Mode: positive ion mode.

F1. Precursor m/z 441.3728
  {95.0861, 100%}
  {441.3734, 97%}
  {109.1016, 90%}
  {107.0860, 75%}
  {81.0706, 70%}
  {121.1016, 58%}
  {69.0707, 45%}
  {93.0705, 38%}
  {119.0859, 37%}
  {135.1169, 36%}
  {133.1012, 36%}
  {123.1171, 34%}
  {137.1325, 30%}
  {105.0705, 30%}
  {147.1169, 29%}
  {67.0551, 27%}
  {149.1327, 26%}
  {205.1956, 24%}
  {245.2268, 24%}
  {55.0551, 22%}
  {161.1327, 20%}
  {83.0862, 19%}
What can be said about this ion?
Composition C30H49O2+; not identified further. Class: Prenol lipids. Confidence 1.00. Energy setting: 27.5.
Peak formulas, by exact mass: 441.3734 C30H49O2+ precursor; 245.2268 C18H29+ (loss of C12H20O2); 205.1956 C15H25+; 161.1327 C12H17+; 149.1327 C11H17+; 147.1169 C11H15+; 137.1325 C10H17+; 135.1169 C10H15+; 133.1012 C10H13+; 123.1171 C9H15+; 121.1016 C9H13+; 119.0859 C9H11+; 109.1016 C8H13+; 107.0860 C8H11+; 105.0705 C8H9+; 95.0861 C7H11+; 93.0705 C7H9+; 83.0862 C6H11+; 81.0706 C6H9+; 69.0707 C5H9+; 67.0551 C5H7+; 55.0551 C4H7+

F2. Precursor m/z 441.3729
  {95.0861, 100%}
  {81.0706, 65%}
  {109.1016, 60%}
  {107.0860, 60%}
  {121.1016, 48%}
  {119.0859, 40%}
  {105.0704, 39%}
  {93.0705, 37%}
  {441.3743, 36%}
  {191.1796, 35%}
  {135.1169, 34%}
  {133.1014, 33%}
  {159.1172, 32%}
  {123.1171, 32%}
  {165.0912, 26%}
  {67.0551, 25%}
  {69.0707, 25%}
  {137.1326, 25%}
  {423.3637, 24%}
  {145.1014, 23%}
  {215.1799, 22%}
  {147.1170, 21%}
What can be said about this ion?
Composition C30H49O2+; not identified further. Class: Prenol lipids. Confidence 1.00. Energy setting: 27.5.
Chance of each structure for C30H48O2 [M+H]+: allobetulone, CC1(C)CCC23CCC4(C)C(CCC5C6(C)CCC(=O)C(C)(C)C6CCC54C)C2C1OC3 (8%); Betulinaldehyde, C=C(C)C1CCC2(C=O)CCC3(C)C(CCC4C5(C)CCC(O)C(C)(C)C5CCC43C)C12 (4%); CC1(C)CCC23CCC4(C)C(CCC5C6(C)C(=O)CCC(C)(C)C6CCC54C)C2C1OC3 (4%); C=C(C=O)C1CCC2(C)CCC3(C)C(CCC4C5(C)CCC(O)C(C)(C)C5CCC43C)C12 (3%); something else (81%)
Peak formulas, by exact mass: 441.3743 C30H49O2+ precursor; 423.3637 C30H47O+ (loss of H2O); 215.1799 C16H23+; 191.1796 C14H23+; 165.0912 C10H13O2+; 159.1172 C12H15+; 147.1170 C11H15+; 145.1014 C11H13+; 137.1326 C10H17+; 135.1169 C10H15+; 133.1014 C10H13+; 123.1171 C9H15+; 121.1016 C9H13+; 119.0859 C9H11+; 109.1016 C8H13+; 107.0860 C8H11+; 105.0704 C8H9+; 95.0861 C7H11+; 93.0705 C7H9+; 81.0706 C6H9+; 69.0707 C5H9+; 67.0551 C5H7+

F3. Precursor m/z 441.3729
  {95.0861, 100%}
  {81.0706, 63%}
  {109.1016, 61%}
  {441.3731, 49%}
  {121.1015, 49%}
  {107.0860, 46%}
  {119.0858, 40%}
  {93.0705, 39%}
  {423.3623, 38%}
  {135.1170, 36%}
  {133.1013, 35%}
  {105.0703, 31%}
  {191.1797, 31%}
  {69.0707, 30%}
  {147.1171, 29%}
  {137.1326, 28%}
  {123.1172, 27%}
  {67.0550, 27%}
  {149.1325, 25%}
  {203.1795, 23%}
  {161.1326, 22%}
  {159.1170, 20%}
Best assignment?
Composition C30H49O2+; not identified further. Class: Prenol lipids. Confidence 1.00. Energy setting: 27.5.
Chance of each structure for C30H48O2 [M+H]+: allobetulone, CC1(C)CCC23CCC4(C)C(CCC5C6(C)CCC(=O)C(C)(C)C6CCC54C)C2C1OC3 (8%); Betulinaldehyde, C=C(C)C1CCC2(C=O)CCC3(C)C(CCC4C5(C)CCC(O)C(C)(C)C5CCC43C)C12 (4%); CC1(C)CCC23CCC4(C)C(CCC5C6(C)C(=O)CCC(C)(C)C6CCC54C)C2C1OC3 (4%); C=C(C=O)C1CCC2(C)CCC3(C)C(CCC4C5(C)CCC(O)C(C)(C)C5CCC43C)C12 (3%); something else (81%)
Peak formulas, by exact mass: 441.3731 C30H49O2+ precursor; 423.3623 C30H47O+ (loss of H2O); 203.1795 C15H23+; 191.1797 C14H23+; 161.1326 C12H17+; 159.1170 C12H15+; 149.1325 C11H17+; 147.1171 C11H15+; 137.1326 C10H17+; 135.1170 C10H15+; 133.1013 C10H13+; 123.1172 C9H15+; 121.1015 C9H13+; 119.0858 C9H11+; 109.1016 C8H13+; 107.0860 C8H11+; 105.0703 C8H9+; 95.0861 C7H11+; 93.0705 C7H9+; 81.0706 C6H9+; 69.0707 C5H9+; 67.0550 C5H7+

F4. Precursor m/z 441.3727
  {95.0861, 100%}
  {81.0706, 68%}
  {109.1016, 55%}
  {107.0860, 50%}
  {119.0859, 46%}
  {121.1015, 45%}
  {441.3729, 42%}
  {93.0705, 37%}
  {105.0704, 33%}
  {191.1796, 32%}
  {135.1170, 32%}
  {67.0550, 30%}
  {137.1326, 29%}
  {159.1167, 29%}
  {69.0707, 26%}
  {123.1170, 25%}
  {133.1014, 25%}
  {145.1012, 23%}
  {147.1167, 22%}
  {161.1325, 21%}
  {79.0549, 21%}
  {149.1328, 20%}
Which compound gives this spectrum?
Composition C30H49O2+; not identified further. Class: Prenol lipids. Confidence 1.00. Energy setting: 27.5.
Chance of each structure for C30H48O2 [M+H]+: allobetulone, CC1(C)CCC23CCC4(C)C(CCC5C6(C)CCC(=O)C(C)(C)C6CCC54C)C2C1OC3 (8%); Betulinaldehyde, C=C(C)C1CCC2(C=O)CCC3(C)C(CCC4C5(C)CCC(O)C(C)(C)C5CCC43C)C12 (4%); CC1(C)CCC23CCC4(C)C(CCC5C6(C)C(=O)CCC(C)(C)C6CCC54C)C2C1OC3 (4%); C=C(C=O)C1CCC2(C)CCC3(C)C(CCC4C5(C)CCC(O)C(C)(C)C5CCC43C)C12 (3%); something else (81%)
Peak formulas, by exact mass: 441.3729 C30H49O2+ precursor; 191.1796 C14H23+; 161.1325 C12H17+; 159.1167 C12H15+; 149.1328 C11H17+; 147.1167 C11H15+; 145.1012 C11H13+; 137.1326 C10H17+; 135.1170 C10H15+; 133.1014 C10H13+; 123.1170 C9H15+; 121.1015 C9H13+; 119.0859 C9H11+; 109.1016 C8H13+; 107.0860 C8H11+; 105.0704 C8H9+; 95.0861 C7H11+; 93.0705 C7H9+; 81.0706 C6H9+; 79.0549 C6H7+; 69.0707 C5H9+; 67.0550 C5H7+

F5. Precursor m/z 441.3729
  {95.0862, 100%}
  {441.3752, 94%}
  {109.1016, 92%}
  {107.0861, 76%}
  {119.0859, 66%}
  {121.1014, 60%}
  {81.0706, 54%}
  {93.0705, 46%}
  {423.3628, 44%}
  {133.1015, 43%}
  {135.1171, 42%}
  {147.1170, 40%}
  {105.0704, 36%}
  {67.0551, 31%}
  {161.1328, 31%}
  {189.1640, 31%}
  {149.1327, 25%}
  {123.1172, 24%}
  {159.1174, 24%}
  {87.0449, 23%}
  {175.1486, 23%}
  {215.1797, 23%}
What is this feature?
C30H49O2+; most likely C30H48O2 as [M+H]+. No structure assigned. Class: Prenol lipids. Confidence 0.82. Energy setting: 27.5.
Chance of each structure for C30H48O2 [M+H]+: allobetulone, CC1(C)CCC23CCC4(C)C(CCC5C6(C)CCC(=O)C(C)(C)C6CCC54C)C2C1OC3 (8%); Canophyllal, CC1C(=O)CCC2C1(C)CCC1C2(C)CCC2(C)C3CC(C)(C)CCC3(C=O)CCC12C (6%); something else (86%)
Peak formulas, by exact mass: 441.3752 C30H49O2+ precursor; 423.3628 C30H47O+ (loss of H2O); 215.1797 C16H23+; 189.1640 C14H21+; 175.1486 C13H19+; 161.1328 C12H17+; 159.1174 C12H15+; 149.1327 C11H17+; 147.1170 C11H15+; 135.1171 C10H15+; 133.1015 C10H13+; 123.1172 C9H15+; 121.1014 C9H13+; 119.0859 C9H11+; 109.1016 C8H13+; 107.0861 C8H11+; 105.0704 C8H9+; 95.0862 C7H11+; 93.0705 C7H9+; 87.0449 C4H7O2+; 81.0706 C6H9+; 67.0551 C5H7+

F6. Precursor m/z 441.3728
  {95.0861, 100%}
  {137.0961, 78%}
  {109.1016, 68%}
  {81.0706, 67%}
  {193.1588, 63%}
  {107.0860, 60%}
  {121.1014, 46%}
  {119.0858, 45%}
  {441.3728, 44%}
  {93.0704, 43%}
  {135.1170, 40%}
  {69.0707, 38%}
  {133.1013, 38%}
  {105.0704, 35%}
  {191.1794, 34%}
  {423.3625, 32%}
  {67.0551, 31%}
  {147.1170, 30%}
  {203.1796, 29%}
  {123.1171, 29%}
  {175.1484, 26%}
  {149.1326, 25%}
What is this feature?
Precursor ion composition C30H49O2+; no structure assigned. Energy setting: 27.5.
Peak formulas, by exact mass: 441.3728 C30H49O2+ precursor; 423.3625 C30H47O+ (loss of H2O); 203.1796 C15H23+; 193.1588 C13H21O+; 191.1794 C14H23+; 175.1484 C13H19+; 149.1326 C11H17+; 147.1170 C11H15+; 137.0961 C9H13O+; 135.1170 C10H15+; 133.1013 C10H13+; 123.1171 C9H15+; 121.1014 C9H13+; 119.0858 C9H11+; 109.1016 C8H13+; 107.0860 C8H11+; 105.0704 C8H9+; 95.0861 C7H11+; 93.0704 C7H9+; 81.0706 C6H9+; 69.0707 C5H9+; 67.0551 C5H7+

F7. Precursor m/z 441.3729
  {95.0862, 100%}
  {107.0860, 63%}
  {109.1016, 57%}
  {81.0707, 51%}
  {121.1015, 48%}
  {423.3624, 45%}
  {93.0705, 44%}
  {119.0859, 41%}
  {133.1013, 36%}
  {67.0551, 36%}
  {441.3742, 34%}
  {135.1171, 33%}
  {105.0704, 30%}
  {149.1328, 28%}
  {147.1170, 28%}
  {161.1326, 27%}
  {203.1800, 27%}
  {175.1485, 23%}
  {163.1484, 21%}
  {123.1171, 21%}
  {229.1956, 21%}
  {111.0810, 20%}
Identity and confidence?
Composition C30H49O2+; not identified further. Class: Prenol lipids. Confidence 1.00. Energy setting: 27.5.
Chance of each structure for C30H48O2 [M+H]+: allobetulone, CC1(C)CCC23CCC4(C)C(CCC5C6(C)CCC(=O)C(C)(C)C6CCC54C)C2C1OC3 (8%); Betulinaldehyde, C=C(C)C1CCC2(C=O)CCC3(C)C(CCC4C5(C)CCC(O)C(C)(C)C5CCC43C)C12 (4%); CC1(C)CCC23CCC4(C)C(CCC5C6(C)C(=O)CCC(C)(C)C6CCC54C)C2C1OC3 (4%); C=C(C=O)C1CCC2(C)CCC3(C)C(CCC4C5(C)CCC(O)C(C)(C)C5CCC43C)C12 (3%); something else (81%)
Peak formulas, by exact mass: 441.3742 C30H49O2+ precursor; 423.3624 C30H47O+ (loss of H2O); 229.1956 C17H25+; 203.1800 C15H23+; 175.1485 C13H19+; 163.1484 C12H19+; 161.1326 C12H17+; 149.1328 C11H17+; 147.1170 C11H15+; 135.1171 C10H15+; 133.1013 C10H13+; 123.1171 C9H15+; 121.1015 C9H13+; 119.0859 C9H11+; 111.0810 C7H11O+; 109.1016 C8H13+; 107.0860 C8H11+; 105.0704 C8H9+; 95.0862 C7H11+; 93.0705 C7H9+; 81.0707 C6H9+; 67.0551 C5H7+

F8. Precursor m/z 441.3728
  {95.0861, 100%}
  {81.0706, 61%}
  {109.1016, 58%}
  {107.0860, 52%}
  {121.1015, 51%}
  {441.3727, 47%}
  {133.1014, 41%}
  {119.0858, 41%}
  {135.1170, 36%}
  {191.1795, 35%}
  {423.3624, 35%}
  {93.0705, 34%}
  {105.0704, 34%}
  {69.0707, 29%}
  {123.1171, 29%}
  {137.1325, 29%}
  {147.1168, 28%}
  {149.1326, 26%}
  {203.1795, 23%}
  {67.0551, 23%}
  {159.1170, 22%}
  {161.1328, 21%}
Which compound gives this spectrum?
Composition C30H49O2+; not identified further. Class: Prenol lipids. Confidence 1.00. Energy setting: 27.5.
Chance of each structure for C30H48O2 [M+H]+: allobetulone, CC1(C)CCC23CCC4(C)C(CCC5C6(C)CCC(=O)C(C)(C)C6CCC54C)C2C1OC3 (8%); Betulinaldehyde, C=C(C)C1CCC2(C=O)CCC3(C)C(CCC4C5(C)CCC(O)C(C)(C)C5CCC43C)C12 (4%); CC1(C)CCC23CCC4(C)C(CCC5C6(C)C(=O)CCC(C)(C)C6CCC54C)C2C1OC3 (4%); C=C(C=O)C1CCC2(C)CCC3(C)C(CCC4C5(C)CCC(O)C(C)(C)C5CCC43C)C12 (3%); something else (81%)
Peak formulas, by exact mass: 441.3727 C30H49O2+ precursor; 423.3624 C30H47O+ (loss of H2O); 203.1795 C15H23+; 191.1795 C14H23+; 161.1328 C12H17+; 159.1170 C12H15+; 149.1326 C11H17+; 147.1168 C11H15+; 137.1325 C10H17+; 135.1170 C10H15+; 133.1014 C10H13+; 123.1171 C9H15+; 121.1015 C9H13+; 119.0858 C9H11+; 109.1016 C8H13+; 107.0860 C8H11+; 105.0704 C8H9+; 95.0861 C7H11+; 93.0705 C7H9+; 81.0706 C6H9+; 69.0707 C5H9+; 67.0551 C5H7+

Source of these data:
Organism listed for the study: Pterocarpus macrocarpus
Instrument: Q Exactive
Project: Reference metabolome of Pterocarpus macrocarpus, several tissues, redundant spectra removed
